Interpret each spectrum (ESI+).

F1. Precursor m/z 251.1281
{107.086, 44} "C8H11+"
{119.086, 47} "C9H11+"
{133.101, 47} "C10H13+"
{135.081, 43} "C9H11O+"
{145.101, 62}
{159.117, 73} "C12H15+ (loss of C2H4O4)"
{177.091, 51} "C11H13O2+ (loss of C3H6O2)"
{187.112, 53} "C13H15O+ (loss of CH2O2 + H2O)"
{191.107, 72} "C12H15O2+ (loss of C2H4O2)"
{205.087, 50}
{205.123, 100} "C13H17O2+ (loss of CH2O2)"
{233.117, 96} "C14H17O3+ (loss of H2O)"
{233.153, 49}
{251.130, 96} "precursor"
-> Level 3: related to the [M+H]+ ion of a known compound, CC(C(=O)O)=C1CCC2(C)CCC(=O)C(C)C2C1=O, with -CH2 (-14.0157 Da). Ion C14H19O4+, neutral C14H18O4. Treat the relationship as a lead only. tR 8 s.

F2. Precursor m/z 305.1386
{129.018, 100} "C5H5O4+"
{145.101, 26}
{157.101, 30} "C12H13+"
{159.117, 26} "C12H15+"
{171.117, 27} "C13H15+"
{185.081, 33} "C9H13O4+"
{185.133, 31} "C14H17+"
{241.123, 28} "C16H17O2+ (loss of CH2O2 + H2O)"
{245.116, 26}
{259.134, 41} "C16H19O3+ (loss of CH2O2)"
{259.169, 33}
{287.129, 30} "C17H19O4+ (loss of H2O)"
{287.165, 48}
{305.141, 56} "precursor"
-> Ion formula C17H21O5+; adduct and structure open. tR 8 s.

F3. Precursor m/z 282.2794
{81.070, 26} "C6H9+"
{83.086, 47} "C6H11+"
{95.086, 25} "C7H11+"
{97.101, 41} "C7H13+"
{100.076, 18} "C5H10NO+"
{109.101, 17} "C8H13+"
{111.117, 17} "C8H15+"
{114.092, 18} "C6H12NO+"
{121.101, 24} "C9H13+"
{135.117, 29} "C10H15+"
{149.133, 20} "C11H17+"
{247.242, 36} "C18H31+ (loss of H2O + NH3)"
{265.253, 30} "C18H33O+ (loss of NH3)"
{282.279, 100} "precursor"
-> Tentative: FA 18:1 amide (C18H35NO, [M+H]+). Class: fatty acid amide. tR 9 s.

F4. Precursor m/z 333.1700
{145.101, 35}
{157.102, 37} "C12H13+"
{213.128, 38} "C15H17O+"
{227.142, 36} "C16H19O+"
{241.123, 38} "C16H17O2+ (loss of C3H8O3)"
{269.155, 47} "C18H21O2+ (loss of CH2O2 + H2O)"
{273.150, 35}
{287.130, 38}
{287.165, 63} "C18H23O3+ (loss of CH2O2)"
{297.149, 37} "C19H21O3+ (loss of 2 H2O)"
{315.124, 41}
{315.160, 78} "C19H23O4+ (loss of H2O)"
{315.197, 36}
{333.172, 100} "precursor"
-> Ion formula C19H25O5+; adduct and structure open. tR 10 s.

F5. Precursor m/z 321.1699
{159.081, 39} "C11H11O+"
{159.117, 53} "C12H15+"
{173.096, 41} "C12H13O+"
{187.112, 41} "C13H15O+"
{229.123, 47} "C15H17O2+ (loss of C3H8O3)"
{243.139, 48} "C16H19O2+ (loss of C2H6O3)"
{257.118, 39} "C16H17O3+ (loss of C2H8O2)"
{257.154, 56} "C17H21O2+ (loss of CH2O2 + H2O)"
{275.128, 58} "C16H19O4+ (loss of C2H6O)"
{275.165, 40} "C17H23O3+ (loss of CH2O2)"
{285.149, 38} "C18H21O3+ (loss of 2 H2O)"
{303.124, 52}
{303.159, 81} "C18H23O4+ (loss of H2O)"
{321.171, 100} "precursor"
-> C18H25O5+; most likely C18H24O5 as [M+H]+. No structure assigned. tR 10 s.

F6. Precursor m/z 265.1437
{105.070, 43} "C8H9+"
{119.086, 53} "C9H11+"
{133.101, 53} "C10H13+"
{135.081, 43} "C9H11O+"
{145.101, 63}
{159.117, 63} "C12H15+"
{173.096, 44} "C12H13O+ (loss of C3H8O3)"
{191.070, 47} "C11H11O3+ (loss of C4H10O)"
{201.091, 45} "C13H13O2+ (loss of C2H8O2)"
{201.127, 45} "C14H17O+ (loss of CH2O2 + H2O)"
{219.101, 64} "C13H15O3+ (loss of C2H6O)"
{219.138, 89} "C14H19O2+ (loss of CH2O2)"
{247.133, 98} "C15H19O3+ (loss of H2O)"
{265.145, 100} "precursor"
-> Ion formula C15H21O4+; adduct and structure open. Class: Prenol lipids. tR 12 s.

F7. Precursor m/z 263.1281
{119.086, 47} "C9H11+"
{145.102, 42}
{157.101, 47} "C12H13+"
{161.096, 49} "C11H13O+"
{171.117, 42} "C13H15+ (loss of C2H4O4)"
{173.133, 45}
{175.112, 55} "C12H15O+ (loss of C3H4O3)"
{189.127, 47} "C13H17O+ (loss of C2H2O3)"
{199.112, 44} "C14H15O+ (loss of CH2O2 + H2O)"
{203.106, 58} "C13H15O2+ (loss of C2H4O2)"
{217.123, 99} "C14H17O2+ (loss of CH2O2)"
{245.117, 84} "C15H17O3+ (loss of H2O)"
{245.153, 48}
{263.131, 100} "precursor"
-> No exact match. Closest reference: Damsin, C=C1C(=O)OC2C1CCC(C)C1CCC(=O)C12C ([M+H]+ 249.1485), shifted by +13.9793 (+O -H2). Formula C15H18O4, [M+H]+. The link is tentative. tR 12 s.

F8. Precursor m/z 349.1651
{143.086, 30} "C11H11+"
{171.117, 36} "C13H15+"
{173.097, 35} "C12H13O+"
{215.108, 31}
{229.122, 32} "C15H17O2+"
{243.138, 38} "C16H19O2+"
{257.153, 45} "C17H21O2+ (loss of C2H4O4)"
{285.149, 52} "C18H21O3+ (loss of CH2O2 + H2O)"
{303.160, 49} "C18H23O4+ (loss of CH2O2)"
{313.144, 31} "C19H21O4+ (loss of 2 H2O)"
{331.118, 36}
{331.155, 100} "C19H23O5+ (loss of H2O)"
{331.192, 35}
{349.166, 74} "precursor"
-> C19H25O6+; most likely C19H24O6 as [M+H]+. No structure assigned. tR 13 s.

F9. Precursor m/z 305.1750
{129.018, 100} "C5H5O4+"
{145.101, 22}
{157.101, 32} "C12H13+"
{159.117, 24} "C12H15+"
{171.117, 31} "C13H15+"
{185.081, 32} "C9H13O4+"
{199.112, 20} "C14H15O+"
{217.122, 23} "C14H17O2+ (loss of C4H8O2)"
{241.123, 23} "C16H17O2+ (loss of C2H8O2)"
{259.134, 35} "C16H19O3+ (loss of C2H6O)"
{259.169, 28} "C17H23O2+ (loss of CH2O2)"
{287.129, 34}
{287.165, 41} "C18H23O3+ (loss of H2O)"
{305.176, 34} "precursor"
-> Ion formula C18H25O4+; adduct and structure open. tR 21 s.

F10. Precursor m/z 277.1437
{119.086, 47} "C9H11+"
{133.101, 41} "C10H13+"
{145.101, 48}
{157.102, 58} "C12H13+"
{159.117, 46} "C12H15+"
{171.117, 54} "C13H15+"
{185.133, 49} "C14H17+ (loss of C2H4O4)"
{213.128, 57} "C15H17O+ (loss of CH2O2 + H2O)"
{217.123, 46} "C14H17O2+ (loss of C2H4O2)"
{231.102, 46}
{231.138, 75} "C15H19O2+ (loss of CH2O2)"
{259.097, 41}
{259.133, 76} "C16H19O3+ (loss of H2O)"
{277.146, 100} "precursor"
-> Level 3: related to the [M+H]+ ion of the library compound, CC(C(=O)O)=C1CCC2(C)CCC(=O)C(C)C2C1=O, with +C (+12.0000 Da). Ion C16H21O4+, neutral C16H20O4. Treat the relationship as a lead only. tR 28 s.

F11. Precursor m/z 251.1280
{107.086, 41} "C8H11+"
{119.086, 46} "C9H11+"
{131.086, 41} "C10H11+"
{145.101, 54}
{159.117, 66} "C12H15+ (loss of C2H4O4)"
{163.075, 41} "C10H11O2+ (loss of C4H8O2)"
{177.091, 46} "C11H13O2+ (loss of C3H6O2)"
{187.112, 46} "C13H15O+ (loss of CH2O2 + H2O)"
{191.106, 70} "C12H15O2+ (loss of C2H4O2)"
{205.086, 47}
{205.123, 100} "C13H17O2+ (loss of CH2O2)"
{233.117, 86} "C14H17O3+ (loss of H2O)"
{233.153, 56}
{251.129, 90} "precursor"
-> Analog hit: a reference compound | CC(C(=O)O)=C1CCC2(C)CCC(=O)C(C)C2C1=O | [M+H]+ | delta -14.0157 | -CH2. Formula C14H18O4, [M+H]+. Treat the relationship as a lead only. tR 28 s.

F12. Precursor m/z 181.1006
{93.070, 1}
{96.995, 11}
{107.086, 1}
{120.048, 10} "C4H10NOS+ (loss of C2H7NO)"
{121.101, 2}
{135.081, 1}
{135.117, 1}
{138.058, 5} "C4H12NO2S+ (loss of C2H5N)"
{145.079, 20} "C6H13N2S+ (loss of 2 H2O)"
{146.063, 100} "C6H12NOS+ (loss of H2O + NH3)"
{163.090, 5} "C6H15N2OS+ (loss of H2O)"
{163.111, 1}
{164.074, 84} "C6H14NO2S+ (loss of NH3)"
{181.100, 23} "precursor"
-> C6H17N2O2S+; most likely C6H16N2O2S as [M+H]+. No structure assigned. tR 32 s.

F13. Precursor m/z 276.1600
{110.060, 1} "C6H8NO+"
{126.055, 1} "C6H8NO2+"
{135.044, 1} "C8H7O2+"
{138.055, 3} "C7H8NO2+"
{181.086, 1} "C10H13O3+ (loss of C6H9N)"
{195.102, 1} "C11H15O3+ (loss of C5H7N)"
{223.098, 1}
{230.118, 2} "C14H16NO2+ (loss of C2H6O)"
{232.134, 1} "C14H18NO2+ (loss of C2H4O)"
{241.107, 2}
{258.113, 2}
{258.151, 3}
{259.117, 1}
{276.161, 100} "precursor"
-> Ion formula C16H22NO3+; adduct and structure open. tR 50 s.

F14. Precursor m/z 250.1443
{84.045, 2} "C4H6NO+"
{111.044, 2} "C6H7O2+"
{126.055, 5} "C6H8NO2+"
{138.055, 7} "C7H8NO2+"
{140.071, 3} "C7H10NO2+"
{168.066, 2} "C8H10NO3+ (loss of C6H10)"
{190.121, 2}
{196.097, 2} "C10H14NO3+ (loss of C4H6)"
{204.102, 3} "C12H14NO2+ (loss of C2H6O)"
{214.107, 3}
{232.098, 5}
{232.117, 2}
{232.134, 4} "C14H18NO2+ (loss of H2O)"
{250.144, 100} "precursor"
-> Ion formula C14H20NO3+; adduct and structure open. tR 50 s.

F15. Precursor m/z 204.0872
{84.045, 32} "C4H6NO+"
{96.045, 14} "C5H6NO+"
{97.029, 8} "C5H5O2+"
{98.060, 14} "C5H8NO+"
{99.044, 5} "C5H7O2+"
{109.028, 5} "C6H5O2+ (loss of C2H9NO3)"
{126.055, 69} "C6H8NO2+ (loss of C2H6O3)"
{127.039, 6} "C6H7O3+ (loss of C2H7NO2)"
{128.951, 6}
{138.055, 100} "C7H8NO2+ (loss of CH6O3)"
{144.066, 47} "C6H10NO3+ (loss of C2H4O2)"
{168.066, 16} "C8H10NO3+ (loss of 2 H2O)"
{186.077, 15} "C8H12NO4+ (loss of H2O)"
{204.085, 7} "precursor"
-> Ion formula C8H14NO5+; adduct and structure open. tR 52 s.

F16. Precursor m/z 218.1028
{84.045, 19} "C4H6NO+"
{96.045, 13} "C5H6NO+"
{97.029, 13} "C5H5O2+"
{98.060, 18} "C5H8NO+"
{111.044, 11} "C6H7O2+"
{126.055, 53} "C6H8NO2+ (loss of C3H8O3)"
{138.055, 100} "C7H8NO2+ (loss of C2H8O3)"
{140.071, 16} "C7H10NO2+ (loss of C2H6O3)"
{144.066, 18} "C6H10NO3+ (loss of C3H6O2)"
{155.107, 10}
{158.082, 13} "C7H12NO3+ (loss of C2H4O2)"
{168.066, 22} "C8H10NO3+ (loss of CH6O2)"
{183.102, 18}
{201.112, 12}
-> Ion formula C9H16NO5+; adduct and structure open. tR 53 s.

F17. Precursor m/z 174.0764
{84.045, 5} "C4H6NO+ (loss of C3H6O3)"
{86.060, 17} "C4H8NO+ (loss of C3H4O3)"
{88.076, 9} "C4H10NO+ (loss of C3H2O3)"
{96.045, 19} "C5H6NO+ (loss of C2H6O3)"
{97.029, 6} "C5H5O2+ (loss of C2H7NO2)"
{98.060, 5} "C5H8NO+ (loss of C2H4O3)"
{100.039, 15} "C4H6NO2+ (loss of C3H6O2)"
{114.055, 35} "C5H8NO2+ (loss of C2H4O2)"
{128.071, 100} "C6H10NO2+ (loss of CH2O2)"
{132.066, 69} "C5H10NO3+ (loss of C2H2O)"
{142.050, 18} "C6H8NO3+ (loss of CH4O)"
{146.060, 5}
{156.066, 30} "C7H10NO3+ (loss of H2O)"
{174.076, 16} "precursor"
-> C7H12NO4+; most likely C7H11NO4 as [M+H]+. No structure assigned. tR 53 s.

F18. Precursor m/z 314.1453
{85.029, 37} "C4H5O2+"
{87.044, 31} "C4H7O2+"
{97.029, 85} "C5H5O2+"
{99.044, 12} "C5H7O2+"
{115.039, 64} "C5H7O3+"
{127.039, 14} "C6H7O3+"
{133.050, 100} "C5H9O4+"
{136.062, 42}
{139.039, 12} "C7H7O3+"
{169.050, 20} "C8H9O4+"
{211.060, 21} "C10H11O5+"
{229.071, 17} "C10H13O6+ (loss of CH11NO3)"
{247.081, 17} "C10H15O7+ (loss of CH9NO2)"
{265.092, 14} "C10H17O8+ (loss of CH7NO)"
-> C11H24NO9+; most likely C11H20O9 as [M+NH4]+. No structure assigned. Class: Organooxygen compounds. tR 54 s.

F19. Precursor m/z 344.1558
{85.029, 75} "C4H5O2+"
{87.044, 98} "C4H7O2+"
{97.029, 100} "C5H5O2+"
{99.044, 17} "C5H7O2+"
{109.029, 24} "C6H5O2+"
{115.039, 33} "C5H7O3+"
{127.039, 96} "C6H7O3+"
{129.055, 13} "C6H9O3+"
{133.050, 43} "C5H9O4+"
{145.050, 47} "C6H9O4+"
{159.066, 10} "C7H11O4+"
{163.060, 16} "C6H11O5+"
{223.060, 12}
{241.071, 8} "C11H13O6+"
-> C12H26NO10+; most likely C12H22O10 as [M+NH4]+. No structure assigned. Class: Organooxygen compounds. tR 54 s.

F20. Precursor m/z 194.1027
{85.029, 68} "C4H5O2+"
{87.044, 12} "C4H7O2+"
{97.029, 30} "C5H5O2+ (loss of C2H11NO3)"
{99.044, 93} "C5H7O2+ (loss of C2H9NO3)"
{101.024, 22} "C4H5O3+ (loss of C3H11NO2)"
{113.060, 12} "C6H9O2+ (loss of CH7NO3)"
{127.039, 100} "C6H7O3+ (loss of CH9NO2)"
{129.055, 30} "C6H9O3+ (loss of CH7NO2)"
{135.044, 17}
{145.050, 27} "C6H9O4+ (loss of CH7NO)"
{159.066, 26} "C7H11O4+ (loss of H2O + NH3)"
{176.056, 10}
{176.107, 17}
{194.103, 12} "precursor"
-> C7H16NO5+; most likely C7H12O5 as [M+NH4]+. No structure assigned. tR 55 s.

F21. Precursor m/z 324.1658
{85.029, 45} "C4H5O2+"
{87.044, 48} "C4H7O2+"
{98.060, 32} "C5H8NO+"
{99.044, 34} "C5H7O2+"
{121.029, 43} "C7H5O2+"
{130.086, 95} "C6H12NO2+"
{138.055, 28} "C7H8NO2+"
{138.128, 40} "C9H16N+"
{146.081, 50} "C6H12NO3+"
{181.050, 31}
{292.140, 64} "C12H22NO7+ (loss of CH4O)"
{306.100, 32}
{306.155, 100} "C13H24NO7+ (loss of H2O)"
{307.126, 31}
-> C13H26NO8+; most likely C13H25NO8 as [M+H]+. No structure assigned. tR 55 s.

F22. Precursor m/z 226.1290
{81.034, 18} "C5H5O+"
{85.029, 60} "C4H5O2+"
{87.044, 29} "C4H7O2+"
{97.029, 27} "C5H5O2+"
{99.044, 77} "C5H7O2+"
{111.044, 14} "C6H7O2+"
{113.060, 16} "C6H9O2+"
{127.039, 100} "C6H7O3+ (loss of C2H13NO3)"
{129.055, 24} "C6H9O3+ (loss of C2H11NO3)"
{141.055, 21} "C7H9O3+ (loss of CH11NO3)"
{145.050, 25} "C6H9O4+ (loss of C2H11NO2)"
{159.066, 60} "C7H11O4+ (loss of CH9NO2)"
{177.076, 14} "C7H13O5+ (loss of CH7NO)"
{208.097, 11}
-> C8H20NO6+; most likely C8H16O6 as [M+NH4]+. No structure assigned. Class: Organooxygen compounds. tR 56 s.

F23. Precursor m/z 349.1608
{110.060, 38} "C6H8NO+"
{128.071, 34} "C6H10NO2+"
{134.060, 47} "C8H8NO+"
{135.044, 100} "C8H7O2+"
{152.071, 37} "C8H10NO2+"
{180.065, 38} "C9H10NO3+"
{181.049, 27} "C9H9O4+"
{194.081, 60}
{195.065, 64}
{235.109, 31} "C12H15N2O3+"
{254.102, 34} "C12H16NO5+ (loss of C2H9NO3)"
{271.130, 27}
{313.142, 51}
{331.156, 96}
-> C14H25N2O8+; most likely C14H24N2O8 as [M+H]+. No structure assigned. tR 57 s.

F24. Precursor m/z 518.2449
{81.034, 31} "C5H5O+"
{85.029, 27} "C4H5O2+"
{87.044, 100} "C4H7O2+"
{97.029, 34} "C5H5O2+"
{99.044, 21} "C5H7O2+"
{109.029, 56} "C6H5O2+"
{111.044, 37} "C6H7O2+"
{113.060, 14} "C6H9O2+"
{115.039, 10} "C5H7O3+"
{127.039, 17} "C6H7O3+"
{129.055, 18} "C6H9O3+"
{141.055, 26} "C7H9O3+"
{209.102, 33} "C8H17O6+"
{225.076, 10} "C11H13O5+"
-> C20H40NO14+; most likely C20H36O14 as [M+NH4]+. No structure assigned. Class: Organooxygen compounds. tR 60 s.

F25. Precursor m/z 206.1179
{86.060, 3} "C4H8NO+"
{99.044, 2} "C5H7O2+"
{111.044, 2} "C6H7O2+ (loss of C6H9N)"
{114.055, 2} "C5H8NO2+ (loss of C7H8)"
{118.086, 3} "C5H12NO2+ (loss of C7H4)"
{121.101, 2} "C9H13+ (loss of C3H3NO2)"
{126.055, 2} "C6H8NO2+ (loss of C6H8)"
{128.071, 2} "C6H10NO2+ (loss of C6H6)"
{156.066, 3}
{160.112, 3} "C11H14N+ (loss of CH2O2)"
{188.071, 3}
{188.107, 10} "C12H14NO+ (loss of H2O)"
{188.142, 1}
{206.118, 100} "precursor"
-> Ion formula C12H16NO2+; adduct and structure open. tR 62 s.

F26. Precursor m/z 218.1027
{84.045, 34} "C4H6NO+"
{96.045, 13} "C5H6NO+"
{97.029, 29} "C5H5O2+"
{98.060, 28} "C5H8NO+"
{126.055, 95} "C6H8NO2+ (loss of C3H8O3)"
{127.039, 17} "C6H7O3+ (loss of C3H9NO2)"
{138.055, 100} "C7H8NO2+ (loss of C2H8O3)"
{140.071, 19} "C7H10NO2+ (loss of C2H6O3)"
{144.066, 25} "C6H10NO3+ (loss of C3H6O2)"
{158.082, 40} "C7H12NO3+ (loss of C2H4O2)"
{168.066, 38} "C8H10NO3+ (loss of CH6O2)"
{183.102, 16}
{186.076, 23} "C8H12NO4+ (loss of CH4O)"
{200.092, 15} "C9H14NO4+ (loss of H2O)"
-> Ion formula C9H16NO5+; adduct and structure open. tR 76 s.

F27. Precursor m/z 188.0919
{83.049, 6} "C5H7O+"
{84.045, 25} "C4H6NO+"
{86.060, 18} "C4H8NO+"
{96.045, 11} "C5H6NO+ (loss of C3H8O3)"
{110.060, 7} "C6H8NO+ (loss of C2H6O3)"
{111.044, 18} "C6H7O2+ (loss of C2H7NO2)"
{114.055, 35} "C5H8NO2+ (loss of C3H6O2)"
{126.055, 23} "C6H8NO2+ (loss of C2H6O2)"
{128.071, 100} "C6H10NO2+ (loss of C2H4O2)"
{142.087, 11} "C7H12NO2+ (loss of CH2O2)"
{146.081, 67} "C6H12NO3+ (loss of C2H2O)"
{156.066, 31} "C7H10NO3+ (loss of CH4O)"
{170.081, 17} "C8H12NO3+ (loss of H2O)"
{188.092, 16} "precursor"
-> Ion formula C8H14NO4+; adduct and structure open. Class: Organooxygen compounds. tR 81 s.

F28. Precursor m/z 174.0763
{82.029, 3}
{83.013, 1}
{86.060, 15} "C4H8NO+ (loss of C3H4O3)"
{88.076, 10} "C4H10NO+ (loss of C3H2O3)"
{96.045, 20} "C5H6NO+ (loss of C2H6O3)"
{98.060, 4} "C5H8NO+ (loss of C2H4O3)"
{100.039, 21} "C4H6NO2+ (loss of C3H6O2)"
{114.055, 24} "C5H8NO2+ (loss of C2H4O2)"
{128.071, 100} "C6H10NO2+ (loss of CH2O2)"
{132.066, 83} "C5H10NO3+ (loss of C2H2O)"
{142.050, 23} "C6H8NO3+ (loss of CH4O)"
{146.046, 1}
{156.066, 27} "C7H10NO3+ (loss of H2O)"
{174.077, 16} "precursor"
-> C7H12NO4+; most likely C7H11NO4 as [M+H]+. No structure assigned. Class: Carboxylic acids and derivatives. tR 86 s.

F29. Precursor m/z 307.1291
{83.049, 2} "C5H7O+"
{85.029, 2} "C4H5O2+"
{109.065, 2} "C7H9O+"
{111.044, 2} "C6H7O2+"
{122.060, 3} "C7H8NO+"
{173.096, 2} "C12H13O+"
{245.130, 4} "C14H17N2O2+ (loss of CH2O3)"
{261.123, 3} "C14H17N2O3+ (loss of CH2O2)"
{263.140, 2} "C14H19N2O3+ (loss of CO2)"
{271.107, 3} "C15H15N2O3+ (loss of 2 H2O)"
{289.083, 2}
{289.119, 14} "C15H17N2O4+ (loss of H2O)"
{289.153, 4}
{307.130, 100} "precursor"
-> Ion formula C15H19N2O5+; adduct and structure open. tR 87 s.

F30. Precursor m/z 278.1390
{113.060, 1} "C6H9O2+"
{125.060, 2} "C7H9O2+"
{144.066, 2} "C6H10NO3+"
{218.118, 2} "C13H16NO2+ (loss of C2H4O2)"
{232.097, 2} "C13H14NO3+ (loss of C2H6O)"
{232.134, 3} "C14H18NO2+ (loss of CH2O2)"
{234.147, 1}
{243.087, 2}
{250.107, 2} "C13H16NO4+ (loss of C2H4)"
{260.089, 3}
{260.129, 6} "C15H18NO3+ (loss of H2O)"
{260.169, 2}
{261.124, 1}
{278.140, 100} "precursor"
-> Ion formula C15H20NO4+; adduct and structure open. tR 87 s.

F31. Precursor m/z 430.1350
{111.044, 28} "C6H7O2+"
{303.087, 31} "C16H15O6+"
{313.108, 30}
{331.082, 51} "C17H15O7+ (loss of CH9NO4)"
{331.119, 37}
{349.093, 62} "C17H17O8+ (loss of CH7NO3)"
{349.129, 37}
{359.114, 33}
{367.104, 41}
{377.087, 68} "C18H17O9+ (loss of 2 H2O + NH3)"
{377.125, 49}
{395.098, 100} "C18H19O10+ (loss of H2O + NH3)"
{395.137, 44}
{413.103, 51}
-> C18H24NO11+; most likely C18H20O11 as [M+NH4]+. No structure assigned. tR 101 s.

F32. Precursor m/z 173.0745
{113.060, 1}
{117.012, 17} "C3H5N2OS+ (loss of C4H8)"
{145.043, 61} "C5H9N2OS+ (loss of C2H4)"
{173.075, 100} "precursor"
-> C7H13N2OS+; most likely C7H12N2OS as [M+H]+. No structure assigned. tR 108 s.

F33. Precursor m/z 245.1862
{83.086, 4} "C6H11+"
{95.049, 3}
{100.112, 75} "C6H14N+"
{101.060, 3}
{111.044, 4} "C6H7O2+"
{114.091, 19} "C6H12NO+"
{117.139, 6} "C6H17N2+"
{132.102, 6} "C6H14NO2+"
{142.050, 5}
{209.165, 18} "C12H21N2O+ (loss of 2 H2O)"
{210.149, 3}
{227.176, 12} "C12H23N2O2+ (loss of H2O)"
{228.160, 19} "C12H22NO3+ (loss of NH3)"
{245.186, 100} "precursor"
-> C12H25N2O3+; most likely C12H24N2O3 as [M+H]+. No structure assigned. tR 109 s.
Ranked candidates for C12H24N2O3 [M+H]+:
6-(6-aminohexylamino)-6-oxohexanoic acid, NCCCCCCNC(=O)CCCCC(=O)O (in silico): 0.09
N-(6-aminohexanoyl)-6-aminohexanoic acid, NCCCCCC(=O)NCCCCCC(=O)O: 0.04
something else: 0.87

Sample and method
Source given for the study: environmental samples
Mass spectrometer: Q Exactive
Study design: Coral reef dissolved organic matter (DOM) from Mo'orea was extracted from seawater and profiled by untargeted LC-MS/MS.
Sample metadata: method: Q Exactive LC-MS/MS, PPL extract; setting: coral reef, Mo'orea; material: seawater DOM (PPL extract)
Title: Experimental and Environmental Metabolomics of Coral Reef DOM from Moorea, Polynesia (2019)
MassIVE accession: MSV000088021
